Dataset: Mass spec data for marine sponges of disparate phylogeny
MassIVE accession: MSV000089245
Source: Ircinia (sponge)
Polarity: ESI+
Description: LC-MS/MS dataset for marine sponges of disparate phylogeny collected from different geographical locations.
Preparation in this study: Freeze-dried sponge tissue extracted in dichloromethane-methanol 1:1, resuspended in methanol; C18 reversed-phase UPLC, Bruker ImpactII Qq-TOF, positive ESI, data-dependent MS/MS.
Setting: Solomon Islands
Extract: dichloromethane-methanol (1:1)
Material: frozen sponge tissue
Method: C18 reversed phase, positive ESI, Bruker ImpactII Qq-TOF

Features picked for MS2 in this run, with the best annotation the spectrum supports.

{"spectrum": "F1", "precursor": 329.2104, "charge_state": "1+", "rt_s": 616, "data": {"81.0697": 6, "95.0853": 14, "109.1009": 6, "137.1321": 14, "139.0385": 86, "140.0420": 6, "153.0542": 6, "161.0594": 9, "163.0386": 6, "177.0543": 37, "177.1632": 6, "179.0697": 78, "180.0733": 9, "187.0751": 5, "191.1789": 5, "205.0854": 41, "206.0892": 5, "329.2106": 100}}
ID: Composition C21H29O3+; not identified further. Confidence 0.97.
Fragment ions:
- 81.0697 C6H9+
- 95.0853 C7H11+
- 109.1009 C8H13+
- 139.0385 C7H7O3+
- 153.0542 C8H9O3+
- 161.0594 C10H9O2+
- 163.0386 C9H7O3+
- 177.0543 C10H9O3+
- 179.0697 C10H11O3+
- 187.0751 C12H11O2+
- 191.1789 C14H23+
- 205.0854 C12H13O3+
- 329.2106 C21H29O3+ (precursor)

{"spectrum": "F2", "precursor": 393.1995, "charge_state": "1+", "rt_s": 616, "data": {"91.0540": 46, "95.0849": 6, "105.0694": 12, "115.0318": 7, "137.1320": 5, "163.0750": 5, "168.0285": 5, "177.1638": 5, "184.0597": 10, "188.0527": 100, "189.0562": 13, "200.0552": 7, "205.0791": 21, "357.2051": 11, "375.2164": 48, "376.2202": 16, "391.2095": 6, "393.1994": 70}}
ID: Likely formula C24H28N2OS ([M+H]+, ion C24H29N2OS+). Confidence 0.98.
Fragment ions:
- 91.0540 C7H7+
- 95.0849 C7H11+
- 105.0694 C8H9+
- 115.0318 C4H7N2S+
- 188.0527 C11H10NS+
- 205.0791 C11H13N2S+
- 393.1994 C24H29N2OS+ (precursor)

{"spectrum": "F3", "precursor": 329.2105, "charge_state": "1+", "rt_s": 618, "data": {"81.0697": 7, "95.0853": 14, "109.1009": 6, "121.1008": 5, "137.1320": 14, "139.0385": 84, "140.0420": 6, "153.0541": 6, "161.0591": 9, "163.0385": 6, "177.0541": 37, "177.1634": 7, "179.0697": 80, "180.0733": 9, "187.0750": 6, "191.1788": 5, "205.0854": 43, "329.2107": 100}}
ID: Composition C21H29O3+; not identified further. Confidence 0.97.
Fragment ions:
- 81.0697 C6H9+
- 95.0853 C7H11+
- 109.1009 C8H13+
- 121.1008 C9H13+
- 139.0385 C7H7O3+
- 153.0541 C8H9O3+
- 161.0591 C10H9O2+
- 163.0385 C9H7O3+
- 177.0541 C10H9O3+
- 179.0697 C10H11O3+
- 187.0750 C12H11O2+
- 191.1788 C14H23+
- 205.0854 C12H13O3+
- 329.2107 C21H29O3+ (precursor)

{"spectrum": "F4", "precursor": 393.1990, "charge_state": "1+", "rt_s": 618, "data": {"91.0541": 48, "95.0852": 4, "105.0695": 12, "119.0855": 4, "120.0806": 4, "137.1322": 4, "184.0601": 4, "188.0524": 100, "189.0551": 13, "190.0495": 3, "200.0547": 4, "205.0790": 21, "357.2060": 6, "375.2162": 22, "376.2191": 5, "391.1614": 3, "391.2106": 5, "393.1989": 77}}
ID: Likely formula C24H28N2OS ([M+H]+, ion C24H29N2OS+). Confidence 0.98.
Fragment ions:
- 91.0541 C7H7+
- 105.0695 C8H9+
- 119.0855 C9H11+
- 188.0524 C11H10NS+
- 205.0790 C11H13N2S+
- 393.1989 C24H29N2OS+ (precursor)

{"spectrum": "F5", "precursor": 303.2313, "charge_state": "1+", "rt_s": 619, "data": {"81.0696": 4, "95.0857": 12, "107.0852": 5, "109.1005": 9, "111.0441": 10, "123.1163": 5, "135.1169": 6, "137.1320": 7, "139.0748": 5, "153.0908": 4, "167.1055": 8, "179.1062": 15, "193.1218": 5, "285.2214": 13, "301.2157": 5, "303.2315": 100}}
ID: Composition C20H31O2+; not identified further. Confidence 1.00.
Fragment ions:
- 81.0696 C6H9+
- 95.0857 C7H11+
- 107.0852 C8H11+
- 109.1005 C8H13+
- 111.0441 C6H7O2+
- 123.1163 C9H15+
- 135.1169 C10H15+
- 139.0748 C8H11O2+
- 153.0908 C9H13O2+
- 167.1055 C10H15O2+
- 179.1062 C11H15O2+
- 193.1218 C12H17O2+
- 285.2214 C20H29O+ (loss of H2O)
- 303.2315 C20H31O2+ (precursor)

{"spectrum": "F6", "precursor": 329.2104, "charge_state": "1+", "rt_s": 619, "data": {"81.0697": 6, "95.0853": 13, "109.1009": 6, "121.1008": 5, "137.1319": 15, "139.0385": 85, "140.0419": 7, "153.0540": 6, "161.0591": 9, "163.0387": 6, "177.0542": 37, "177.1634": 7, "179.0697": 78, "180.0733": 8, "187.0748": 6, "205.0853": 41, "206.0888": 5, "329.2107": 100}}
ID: Composition C21H29O3+; not identified further. Confidence 0.97.
Fragment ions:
- 81.0697 C6H9+
- 95.0853 C7H11+
- 109.1009 C8H13+
- 121.1008 C9H13+
- 139.0385 C7H7O3+
- 153.0540 C8H9O3+
- 161.0591 C10H9O2+
- 163.0387 C9H7O3+
- 177.0542 C10H9O3+
- 179.0697 C10H11O3+
- 187.0748 C12H11O2+
- 205.0853 C12H13O3+
- 329.2107 C21H29O3+ (precursor)

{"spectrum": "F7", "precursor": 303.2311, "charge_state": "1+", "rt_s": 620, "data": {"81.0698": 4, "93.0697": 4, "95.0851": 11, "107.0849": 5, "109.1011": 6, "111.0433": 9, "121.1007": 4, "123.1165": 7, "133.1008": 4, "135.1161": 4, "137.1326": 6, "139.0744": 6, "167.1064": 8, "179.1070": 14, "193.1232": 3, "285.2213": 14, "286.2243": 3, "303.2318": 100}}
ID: Composition C20H31O2+; not identified further. Confidence 1.00.
Fragment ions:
- 81.0698 C6H9+
- 93.0697 C7H9+
- 95.0851 C7H11+
- 107.0849 C8H11+
- 109.1011 C8H13+
- 111.0433 C6H7O2+
- 121.1007 C9H13+
- 123.1165 C9H15+
- 133.1008 C10H13+
- 135.1161 C10H15+
- 139.0744 C8H11O2+
- 167.1064 C10H15O2+
- 179.1070 C11H15O2+
- 193.1232 C12H17O2+
- 285.2213 C20H29O+ (loss of H2O)
- 303.2318 C20H31O2+ (precursor)

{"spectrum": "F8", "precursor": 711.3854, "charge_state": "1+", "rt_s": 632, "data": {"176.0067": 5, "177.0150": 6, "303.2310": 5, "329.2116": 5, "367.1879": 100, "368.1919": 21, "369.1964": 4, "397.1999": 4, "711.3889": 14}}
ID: Composition C42H56NaO8+; not identified further. Class: Prenol lipids. Confidence 0.98.
Fragment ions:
- 177.0150 C7H6NaO4+
- 329.2116 C21H29O3+
- 711.3889 C42H56NaO8+ (precursor)

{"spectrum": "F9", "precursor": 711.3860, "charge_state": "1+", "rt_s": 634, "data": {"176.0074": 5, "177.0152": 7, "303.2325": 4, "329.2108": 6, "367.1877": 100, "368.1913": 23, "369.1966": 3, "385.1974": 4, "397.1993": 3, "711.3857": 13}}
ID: Composition C42H56NaO8+; not identified further. Class: Prenol lipids. Confidence 0.98.
Fragment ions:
- 177.0152 C7H6NaO4+
- 711.3857 C42H56NaO8+ (precursor)

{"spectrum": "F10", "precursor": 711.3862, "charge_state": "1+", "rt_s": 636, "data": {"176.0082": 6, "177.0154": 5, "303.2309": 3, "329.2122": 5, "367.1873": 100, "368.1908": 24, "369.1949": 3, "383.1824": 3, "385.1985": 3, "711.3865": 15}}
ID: Composition C42H56NaO8+; not identified further. Class: Prenol lipids. Confidence 0.98.
Fragment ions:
- 177.0154 C7H6NaO4+
- 329.2122 C21H29O3+
- 711.3865 C42H56NaO8+ (precursor)

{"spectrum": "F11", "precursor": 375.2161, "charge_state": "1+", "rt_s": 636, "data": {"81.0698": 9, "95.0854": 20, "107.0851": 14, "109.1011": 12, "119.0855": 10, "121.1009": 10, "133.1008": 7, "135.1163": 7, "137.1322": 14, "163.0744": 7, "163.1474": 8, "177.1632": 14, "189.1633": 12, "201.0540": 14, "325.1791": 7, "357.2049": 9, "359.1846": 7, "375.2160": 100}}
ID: Composition C22H31O5+; not identified further. Confidence 1.00.
Fragment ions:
- 81.0698 C6H9+
- 95.0854 C7H11+
- 107.0851 C8H11+
- 109.1011 C8H13+
- 119.0855 C9H11+
- 121.1009 C9H13+
- 133.1008 C10H13+
- 135.1163 C10H15+
- 163.0744 C10H11O2+
- 163.1474 C12H19+
- 189.1633 C14H21+
- 201.0540 C12H9O3+
- 325.1791 C21H25O3+ (loss of CH6O2)
- 357.2049 C22H29O4+ (loss of H2O)
- 359.1846 C21H27O5+ (loss of CH4)
- 375.2160 C22H31O5+ (precursor)

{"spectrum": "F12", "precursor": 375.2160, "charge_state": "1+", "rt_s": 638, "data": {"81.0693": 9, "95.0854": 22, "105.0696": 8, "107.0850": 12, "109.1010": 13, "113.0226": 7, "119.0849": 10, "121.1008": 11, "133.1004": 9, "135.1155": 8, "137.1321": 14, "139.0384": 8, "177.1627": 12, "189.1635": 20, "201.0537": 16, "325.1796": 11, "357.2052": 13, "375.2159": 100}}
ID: Composition C22H31O5+; not identified further. Confidence 1.00.
Fragment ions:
- 81.0693 C6H9+
- 95.0854 C7H11+
- 105.0696 C8H9+
- 107.0850 C8H11+
- 109.1010 C8H13+
- 113.0226 C5H5O3+
- 119.0849 C9H11+
- 121.1008 C9H13+
- 133.1004 C10H13+
- 135.1155 C10H15+
- 139.0384 C7H7O3+
- 189.1635 C14H21+
- 201.0537 C12H9O3+
- 325.1796 C21H25O3+ (loss of CH6O2)
- 357.2052 C22H29O4+ (loss of H2O)
- 375.2159 C22H31O5+ (precursor)

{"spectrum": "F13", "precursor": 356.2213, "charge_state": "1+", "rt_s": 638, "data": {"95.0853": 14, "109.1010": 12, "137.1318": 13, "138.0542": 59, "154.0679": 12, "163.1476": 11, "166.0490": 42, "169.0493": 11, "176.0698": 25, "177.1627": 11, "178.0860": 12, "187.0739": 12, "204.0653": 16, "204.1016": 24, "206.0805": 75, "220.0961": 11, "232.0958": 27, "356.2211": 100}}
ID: Composition C22H30NO3+; not identified further. Confidence 0.92.
Fragment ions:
- 95.0853 C7H11+
- 109.1010 C8H13+
- 138.0542 C7H8NO2+
- 163.1476 C12H19+
- 166.0490 C8H8NO3+
- 176.0698 C10H10NO2+
- 178.0860 C10H12NO2+
- 187.0739 C12H11O2+
- 204.0653 C11H10NO3+
- 204.1016 C12H14NO2+
- 206.0805 C11H12NO3+
- 220.0961 C12H14NO3+
- 232.0958 C13H14NO3+
- 356.2211 C22H30NO3+ (precursor)

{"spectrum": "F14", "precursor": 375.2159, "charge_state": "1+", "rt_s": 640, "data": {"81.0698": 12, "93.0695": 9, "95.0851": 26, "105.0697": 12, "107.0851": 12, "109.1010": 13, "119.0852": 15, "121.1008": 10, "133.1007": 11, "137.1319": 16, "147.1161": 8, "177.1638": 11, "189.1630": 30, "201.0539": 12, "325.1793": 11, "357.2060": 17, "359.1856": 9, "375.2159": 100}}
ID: Composition C22H31O5+; not identified further. Confidence 1.00.
Fragment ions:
- 81.0698 C6H9+
- 93.0695 C7H9+
- 95.0851 C7H11+
- 105.0697 C8H9+
- 107.0851 C8H11+
- 109.1010 C8H13+
- 119.0852 C9H11+
- 121.1008 C9H13+
- 133.1007 C10H13+
- 147.1161 C11H15+
- 189.1630 C14H21+
- 201.0539 C12H9O3+
- 325.1793 C21H25O3+ (loss of CH6O2)
- 357.2060 C22H29O4+ (loss of H2O)
- 359.1856 C21H27O5+ (loss of CH4)
- 375.2159 C22H31O5+ (precursor)

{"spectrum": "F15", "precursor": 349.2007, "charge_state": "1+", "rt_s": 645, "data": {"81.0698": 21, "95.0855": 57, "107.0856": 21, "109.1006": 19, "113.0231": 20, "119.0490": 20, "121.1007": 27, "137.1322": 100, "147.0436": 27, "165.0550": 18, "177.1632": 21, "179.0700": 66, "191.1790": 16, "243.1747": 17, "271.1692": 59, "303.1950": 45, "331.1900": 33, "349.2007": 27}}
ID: Composition C20H29O5+; not identified further. Confidence 1.00.
Fragment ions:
- 81.0698 C6H9+
- 95.0855 C7H11+
- 107.0856 C8H11+
- 109.1006 C8H13+
- 113.0231 C5H5O3+
- 119.0490 C8H7O+
- 121.1007 C9H13+
- 147.0436 C9H7O2+
- 165.0550 C9H9O3+
- 179.0700 C10H11O3+
- 191.1790 C14H23+
- 243.1747 C17H23O+
- 271.1692 C18H23O2+ (loss of C2H6O3)
- 303.1950 C19H27O3+ (loss of CH2O2)
- 331.1900 C20H27O4+ (loss of H2O)
- 349.2007 C20H29O5+ (precursor)

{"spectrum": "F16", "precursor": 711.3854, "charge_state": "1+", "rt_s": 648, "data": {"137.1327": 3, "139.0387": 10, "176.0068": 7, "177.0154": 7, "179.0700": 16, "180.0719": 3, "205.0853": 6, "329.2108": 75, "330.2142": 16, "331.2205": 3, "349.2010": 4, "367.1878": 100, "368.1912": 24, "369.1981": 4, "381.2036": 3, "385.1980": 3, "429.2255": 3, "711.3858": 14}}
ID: Composition C42H56NaO8+; not identified further. Class: Prenol lipids. Confidence 0.98.
Fragment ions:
- 139.0387 C7H7O3+
- 177.0154 C7H6NaO4+
- 179.0700 C10H11O3+
- 205.0853 C12H13O3+
- 711.3858 C42H56NaO8+ (precursor)

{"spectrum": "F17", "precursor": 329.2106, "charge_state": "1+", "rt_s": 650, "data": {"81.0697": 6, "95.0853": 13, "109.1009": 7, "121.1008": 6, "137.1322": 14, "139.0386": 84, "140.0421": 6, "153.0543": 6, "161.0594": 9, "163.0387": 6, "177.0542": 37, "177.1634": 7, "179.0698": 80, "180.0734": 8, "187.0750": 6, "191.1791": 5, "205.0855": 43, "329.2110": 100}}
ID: Composition C21H29O3+; not identified further. Confidence 0.97.
Fragment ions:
- 81.0697 C6H9+
- 95.0853 C7H11+
- 109.1009 C8H13+
- 121.1008 C9H13+
- 139.0386 C7H7O3+
- 153.0543 C8H9O3+
- 161.0594 C10H9O2+
- 163.0387 C9H7O3+
- 177.0542 C10H9O3+
- 179.0698 C10H11O3+
- 187.0750 C12H11O2+
- 191.1791 C14H23+
- 205.0855 C12H13O3+
- 329.2110 C21H29O3+ (precursor)

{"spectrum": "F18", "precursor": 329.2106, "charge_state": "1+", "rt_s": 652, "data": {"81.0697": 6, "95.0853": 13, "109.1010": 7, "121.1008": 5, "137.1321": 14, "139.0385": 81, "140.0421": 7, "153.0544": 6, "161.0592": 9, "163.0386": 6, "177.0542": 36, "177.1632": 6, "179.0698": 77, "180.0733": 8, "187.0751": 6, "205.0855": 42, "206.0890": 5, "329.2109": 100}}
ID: Composition C21H29O3+; not identified further. Confidence 0.97.
Fragment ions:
- 81.0697 C6H9+
- 95.0853 C7H11+
- 109.1010 C8H13+
- 121.1008 C9H13+
- 139.0385 C7H7O3+
- 153.0544 C8H9O3+
- 161.0592 C10H9O2+
- 163.0386 C9H7O3+
- 177.0542 C10H9O3+
- 179.0698 C10H11O3+
- 187.0751 C12H11O2+
- 205.0855 C12H13O3+
- 329.2109 C21H29O3+ (precursor)

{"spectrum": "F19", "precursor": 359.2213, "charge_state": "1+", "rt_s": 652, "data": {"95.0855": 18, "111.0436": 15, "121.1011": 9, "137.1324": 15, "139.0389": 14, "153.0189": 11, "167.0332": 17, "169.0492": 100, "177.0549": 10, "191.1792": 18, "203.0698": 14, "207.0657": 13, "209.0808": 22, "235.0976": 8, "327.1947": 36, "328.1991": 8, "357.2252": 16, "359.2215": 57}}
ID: Likely formula C22H30O4 ([M+H]+, ion C22H31O4+). Confidence 0.97.
Fragment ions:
- 95.0855 C7H11+
- 111.0436 C6H7O2+
- 121.1011 C9H13+
- 139.0389 C7H7O3+
- 153.0189 C7H5O4+
- 167.0332 C8H7O4+
- 169.0492 C8H9O4+
- 177.0549 C10H9O3+
- 191.1792 C14H23+
- 203.0698 C12H11O3+
- 207.0657 C11H11O4+
- 209.0808 C11H13O4+
- 235.0976 C13H15O4+
- 327.1947 C21H27O3+ (loss of CH4O)
- 359.2215 C22H31O4+ (precursor)

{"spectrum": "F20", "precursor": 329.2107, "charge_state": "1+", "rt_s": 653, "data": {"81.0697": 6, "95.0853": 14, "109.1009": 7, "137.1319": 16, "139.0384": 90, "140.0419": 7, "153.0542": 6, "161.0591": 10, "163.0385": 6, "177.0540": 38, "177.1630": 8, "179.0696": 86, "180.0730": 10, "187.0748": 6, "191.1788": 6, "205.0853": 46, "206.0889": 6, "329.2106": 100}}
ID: Composition C21H29O3+; not identified further. Confidence 0.97.
Fragment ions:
- 81.0697 C6H9+
- 95.0853 C7H11+
- 109.1009 C8H13+
- 139.0384 C7H7O3+
- 153.0542 C8H9O3+
- 161.0591 C10H9O2+
- 163.0385 C9H7O3+
- 177.0540 C10H9O3+
- 179.0696 C10H11O3+
- 187.0748 C12H11O2+
- 191.1788 C14H23+
- 205.0853 C12H13O3+
- 329.2106 C21H29O3+ (precursor)

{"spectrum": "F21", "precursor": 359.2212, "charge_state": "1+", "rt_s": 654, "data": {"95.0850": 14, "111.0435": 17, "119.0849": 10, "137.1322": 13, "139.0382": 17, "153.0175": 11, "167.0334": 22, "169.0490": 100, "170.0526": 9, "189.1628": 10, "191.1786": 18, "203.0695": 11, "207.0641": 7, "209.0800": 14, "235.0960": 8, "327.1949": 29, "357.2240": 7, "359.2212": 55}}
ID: Likely formula C22H30O4 ([M+H]+, ion C22H31O4+). Confidence 0.97.
Fragment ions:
- 95.0850 C7H11+
- 111.0435 C6H7O2+
- 119.0849 C9H11+
- 139.0382 C7H7O3+
- 153.0175 C7H5O4+
- 167.0334 C8H7O4+
- 169.0490 C8H9O4+
- 189.1628 C14H21+
- 191.1786 C14H23+
- 203.0695 C12H11O3+
- 207.0641 C11H11O4+
- 209.0800 C11H13O4+
- 235.0960 C13H15O4+
- 327.1949 C21H27O3+ (loss of CH4O)
- 359.2212 C22H31O4+ (precursor)

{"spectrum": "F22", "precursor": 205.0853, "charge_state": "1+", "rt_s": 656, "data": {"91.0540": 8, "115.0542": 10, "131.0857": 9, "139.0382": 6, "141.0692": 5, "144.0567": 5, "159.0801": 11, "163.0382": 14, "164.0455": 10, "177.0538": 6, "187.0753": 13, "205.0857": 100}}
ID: Composition C12H13O3+; not identified further. Confidence 1.00.
Fragment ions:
- 91.0540 C7H7+
- 115.0542 C9H7+ (loss of C3H6O3)
- 131.0857 C10H11+ (loss of C2H2O3)
- 139.0382 C7H7O3+ (loss of C5H6)
- 141.0692 C11H9+ (loss of CH2O2 + H2O)
- 159.0801 C11H11O+ (loss of CH2O2)
- 163.0382 C9H7O3+ (loss of C3H6)
- 177.0538 C10H9O3+ (loss of C2H4)
- 187.0753 C12H11O2+ (loss of H2O)
- 205.0857 C12H13O3+ (precursor)

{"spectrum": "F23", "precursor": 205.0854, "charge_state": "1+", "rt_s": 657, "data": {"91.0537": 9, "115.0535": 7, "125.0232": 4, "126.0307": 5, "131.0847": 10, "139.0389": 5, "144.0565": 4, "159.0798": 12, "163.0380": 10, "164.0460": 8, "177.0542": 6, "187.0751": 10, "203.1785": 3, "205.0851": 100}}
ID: Composition C12H13O3+; not identified further. Confidence 1.00.
Fragment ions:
- 91.0537 C7H7+
- 115.0535 C9H7+ (loss of C3H6O3)
- 125.0232 C6H5O3+ (loss of C6H8)
- 131.0847 C10H11+ (loss of C2H2O3)
- 139.0389 C7H7O3+ (loss of C5H6)
- 159.0798 C11H11O+ (loss of CH2O2)
- 163.0380 C9H7O3+ (loss of C3H6)
- 177.0542 C10H9O3+ (loss of C2H4)
- 187.0751 C12H11O2+ (loss of H2O)
- 205.0851 C12H13O3+ (precursor)

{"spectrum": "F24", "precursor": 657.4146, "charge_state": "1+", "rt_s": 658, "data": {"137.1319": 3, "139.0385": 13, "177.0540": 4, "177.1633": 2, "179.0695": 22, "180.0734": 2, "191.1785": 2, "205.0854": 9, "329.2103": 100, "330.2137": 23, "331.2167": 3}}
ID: Composition C42H57O6+; not identified further. Confidence 0.96.
Fragment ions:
- 139.0385 C7H7O3+
- 179.0695 C10H11O3+
- 205.0854 C12H13O3+
- 329.2103 C21H29O3+

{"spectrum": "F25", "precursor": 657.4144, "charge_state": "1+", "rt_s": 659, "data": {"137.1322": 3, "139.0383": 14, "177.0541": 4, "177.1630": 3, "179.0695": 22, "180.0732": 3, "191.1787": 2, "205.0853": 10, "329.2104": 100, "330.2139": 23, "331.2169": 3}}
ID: Composition C42H57O6+; not identified further. Confidence 0.96.
Fragment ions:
- 139.0383 C7H7O3+
- 179.0695 C10H11O3+
- 205.0853 C12H13O3+
- 329.2104 C21H29O3+

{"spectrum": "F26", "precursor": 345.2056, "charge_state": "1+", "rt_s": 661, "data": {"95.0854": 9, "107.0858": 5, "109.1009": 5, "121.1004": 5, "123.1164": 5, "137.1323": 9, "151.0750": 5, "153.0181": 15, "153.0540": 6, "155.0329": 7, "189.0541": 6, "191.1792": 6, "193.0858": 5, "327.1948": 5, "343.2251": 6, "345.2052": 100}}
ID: Likely formula C21H28O4 ([M+H]+, ion C21H29O4+). Confidence 0.86.
Fragment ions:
- 95.0854 C7H11+
- 107.0858 C8H11+
- 109.1009 C8H13+
- 121.1004 C9H13+
- 123.1164 C9H15+
- 151.0750 C9H11O2+
- 153.0181 C7H5O4+
- 153.0540 C8H9O3+
- 155.0329 C7H7O4+
- 189.0541 C11H9O3+
- 191.1792 C14H23+
- 193.0858 C11H13O3+
- 327.1948 C21H27O3+ (loss of H2O)
- 345.2052 C21H29O4+ (precursor)

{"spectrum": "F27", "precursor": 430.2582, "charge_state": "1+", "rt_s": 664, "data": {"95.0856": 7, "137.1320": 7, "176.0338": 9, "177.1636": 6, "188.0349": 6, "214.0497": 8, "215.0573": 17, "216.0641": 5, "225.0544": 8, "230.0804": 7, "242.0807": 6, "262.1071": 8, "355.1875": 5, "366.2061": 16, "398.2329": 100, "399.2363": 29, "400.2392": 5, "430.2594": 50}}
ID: Likely formula C25H35NO5 ([M+H]+, ion C25H36NO5+). Confidence 0.95.
Fragment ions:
- 95.0856 C7H11+
- 176.0338 C9H6NO3+
- 188.0349 C10H6NO3+
- 214.0497 C12H8NO3+
- 216.0641 C12H10NO3+
- 225.0544 C14H9O3+
- 230.0804 C13H12NO3+
- 242.0807 C14H12NO3+
- 262.1071 C14H16NO4+
- 355.1875 C22H27O4+ (loss of C3H9NO)
- 366.2061 C23H28NO3+ (loss of C2H8O2)
- 398.2329 C24H32NO4+ (loss of CH4O)
- 430.2594 C25H36NO5+ (precursor)

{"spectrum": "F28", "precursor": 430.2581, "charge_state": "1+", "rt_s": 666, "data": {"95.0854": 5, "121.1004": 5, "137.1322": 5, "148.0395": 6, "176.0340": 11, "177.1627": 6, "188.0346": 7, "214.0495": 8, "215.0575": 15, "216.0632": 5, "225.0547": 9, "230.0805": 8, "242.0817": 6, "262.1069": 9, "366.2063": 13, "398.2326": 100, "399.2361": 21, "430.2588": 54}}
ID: Likely formula C25H35NO5 ([M+H]+, ion C25H36NO5+). Confidence 0.95.
Fragment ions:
- 95.0854 C7H11+
- 121.1004 C9H13+
- 148.0395 C8H6NO2+
- 176.0340 C9H6NO3+
- 188.0346 C10H6NO3+
- 214.0495 C12H8NO3+
- 225.0547 C14H9O3+
- 230.0805 C13H12NO3+
- 242.0817 C14H12NO3+
- 262.1069 C14H16NO4+
- 366.2063 C23H28NO3+ (loss of C2H8O2)
- 398.2326 C24H32NO4+ (loss of CH4O)
- 430.2588 C25H36NO5+ (precursor)

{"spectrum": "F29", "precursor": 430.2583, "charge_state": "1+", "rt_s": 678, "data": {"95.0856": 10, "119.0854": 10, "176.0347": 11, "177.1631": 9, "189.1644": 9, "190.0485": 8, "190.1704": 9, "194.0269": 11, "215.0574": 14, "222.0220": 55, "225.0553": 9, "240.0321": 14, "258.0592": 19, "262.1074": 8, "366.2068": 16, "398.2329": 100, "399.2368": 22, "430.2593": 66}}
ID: Likely formula C25H35NO5 ([M+H]+, ion C25H36NO5+). Confidence 0.91.
Fragment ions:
- 95.0856 C7H11+
- 119.0854 C9H11+
- 176.0347 C9H6NO3+
- 189.1644 C14H21+
- 190.0485 C10H8NO3+
- 225.0553 C14H9O3+
- 262.1074 C14H16NO4+
- 366.2068 C23H28NO3+ (loss of C2H8O2)
- 398.2329 C24H32NO4+ (loss of CH4O)
- 430.2593 C25H36NO5+ (precursor)
